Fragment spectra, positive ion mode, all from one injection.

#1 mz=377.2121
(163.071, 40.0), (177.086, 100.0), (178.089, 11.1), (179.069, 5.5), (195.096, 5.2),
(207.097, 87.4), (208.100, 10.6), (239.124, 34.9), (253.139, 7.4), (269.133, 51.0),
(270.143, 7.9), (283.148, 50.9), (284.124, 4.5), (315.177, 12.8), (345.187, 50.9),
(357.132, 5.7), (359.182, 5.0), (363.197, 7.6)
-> Level 3: C14H28N6O6 | [M+H]+ | COCN(COC)c1nc(N(CO)COC)nc(N(COC)COC)n1 or isomer. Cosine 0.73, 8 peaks. tR 253 s.
Assigned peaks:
283.148 = C11H19N6O3+ (C3H10O3 lost)
239.124 = C11H17N3O3+•
207.097 = C8H11N6O+ (C6H18O5 lost)

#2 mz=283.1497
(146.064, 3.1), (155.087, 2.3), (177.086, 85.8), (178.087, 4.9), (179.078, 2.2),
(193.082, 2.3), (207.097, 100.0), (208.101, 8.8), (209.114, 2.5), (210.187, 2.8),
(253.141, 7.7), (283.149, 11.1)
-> Ion formula C11H19N6O3+; adduct and structure open. Possibly formed in the source. tR 311 s.
Assigned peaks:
283.149 = precursor
207.097 = C8H11N6O+ (C3H8O2 lost)

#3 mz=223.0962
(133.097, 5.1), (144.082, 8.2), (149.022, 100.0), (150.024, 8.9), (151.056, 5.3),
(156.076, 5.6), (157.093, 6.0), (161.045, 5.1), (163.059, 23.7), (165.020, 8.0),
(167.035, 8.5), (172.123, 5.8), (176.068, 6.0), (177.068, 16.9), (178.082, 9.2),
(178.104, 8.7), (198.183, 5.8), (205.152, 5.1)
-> Likely formula C12H14O4 ([M+H]+, ion C12H15O4+). tR 337 s.
Candidates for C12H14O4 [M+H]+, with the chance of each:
Monobutyl phthalate, CCCCOC(=O)c1ccccc1C(=O)O: 0.27
Diethyl phthalate, CCOC(=O)c1ccccc1C(=O)OCC: 0.18
none of these: 0.55
Assigned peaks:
149.022 = C8H5O3+ (C4H10O lost)

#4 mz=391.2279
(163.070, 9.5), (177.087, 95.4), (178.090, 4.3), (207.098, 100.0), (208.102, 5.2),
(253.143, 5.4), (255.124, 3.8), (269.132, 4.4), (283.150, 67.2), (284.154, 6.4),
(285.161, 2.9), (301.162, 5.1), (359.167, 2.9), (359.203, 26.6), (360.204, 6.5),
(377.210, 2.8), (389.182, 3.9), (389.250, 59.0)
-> [M+H]+ of C15H30N6O6: Hexa(methoxymethyl)melamine, COCN(COC)c1nc(N(COC)COC)nc(N(COC)COC)n1. Class: Organonitrogen compounds. tR 292 s.
Candidates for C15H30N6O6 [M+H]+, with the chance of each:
Hexa(methoxymethyl)melamine, COCN(COC)c1nc(N(COC)COC)nc(N(COC)COC)n1: 0.93
none of these: 0.07
Assigned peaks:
283.150 = C13H21N3O4+•
207.098 = C8H11N6O+ (C7H20O5 lost)
177.087 = C7H9N6+
163.070 = C5H11N2O4+

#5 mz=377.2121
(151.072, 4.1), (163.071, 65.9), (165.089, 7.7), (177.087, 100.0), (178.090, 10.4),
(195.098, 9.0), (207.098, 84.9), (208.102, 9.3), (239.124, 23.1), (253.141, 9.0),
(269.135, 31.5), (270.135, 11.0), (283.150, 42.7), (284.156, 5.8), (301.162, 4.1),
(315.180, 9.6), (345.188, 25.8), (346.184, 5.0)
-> C14H28N6O6, [M+H]+: COCN(CO)c1nc(N(COC)COC)nc(N(COC)COC)n1 or an isomer (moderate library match). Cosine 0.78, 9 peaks. tR 293 s.
Assigned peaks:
269.135 = C12H19N3O4+•
239.124 = C11H17N3O3+•
207.098 = C8H11N6O+ (C6H18O5 lost)
163.071 = C6H7N6+

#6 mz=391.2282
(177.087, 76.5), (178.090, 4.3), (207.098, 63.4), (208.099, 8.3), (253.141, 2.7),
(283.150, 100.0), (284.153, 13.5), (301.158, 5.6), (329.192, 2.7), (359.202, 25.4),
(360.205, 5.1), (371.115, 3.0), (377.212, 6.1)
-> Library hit: Hexa(methoxymethyl)melamine; C15H30N6O6; [M+H]+; COCN(COC)c1nc(N(COC)COC)nc(N(COC)COC)n1. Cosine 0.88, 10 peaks. tR 325 s.
Assigned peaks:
377.212 = C14H29N6O6+ (CH2 lost)
359.202 = C14H27N6O5+ (CH4O lost)
283.150 = C13H21N3O4+•
207.098 = C8H11N6O+ (C7H20O5 lost)
177.087 = C7H9N6+

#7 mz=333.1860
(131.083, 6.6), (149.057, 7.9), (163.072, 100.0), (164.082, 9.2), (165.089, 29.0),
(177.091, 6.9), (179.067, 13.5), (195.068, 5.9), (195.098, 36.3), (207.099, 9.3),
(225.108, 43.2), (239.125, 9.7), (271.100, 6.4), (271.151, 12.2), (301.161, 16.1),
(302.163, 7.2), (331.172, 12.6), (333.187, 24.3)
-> Likely formula C12H24N6O5 ([M+H]+, ion C12H25N6O5+). tR 218 s.
Candidates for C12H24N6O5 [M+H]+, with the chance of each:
COCN(COC)c1nc(NCO)nc(N(COC)COC)n1: 0.47
COCNc1nc(N(CO)COC)nc(N(COC)COC)n1: 0.30
none of these: 0.23
Assigned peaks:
333.187 = precursor
301.161 = C11H21N6O4+ (CH4O lost)
163.072 = C6H7N6+ (C6H18O5 lost)

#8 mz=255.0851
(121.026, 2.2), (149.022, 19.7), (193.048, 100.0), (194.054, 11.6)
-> Likely formula C12H14O6 ([M+H]+, ion C12H15O6+). tR 230 s.
Candidates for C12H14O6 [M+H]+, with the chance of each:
Bis(2-Hydroxyethyl) terephthalate, O=C(OCCO)c1ccc(C(=O)OCCO)cc1: 0.31
bis(2-hydroxyethyl) benzene-1,2-dicarboxylate, O=C(OCCO)c1ccccc1C(=O)OCCO: 0.16
none of these: 0.53
Assigned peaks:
193.048 = C10H9O4+ (C2H6O2 lost)
149.022 = C8H5O3+ (C4H10O3 lost)

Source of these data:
Species named by the depositors: Sediment community
Acquired on: maXis
Extract: ethyl acetate
Method: maXis
Material: sediment extract
Project: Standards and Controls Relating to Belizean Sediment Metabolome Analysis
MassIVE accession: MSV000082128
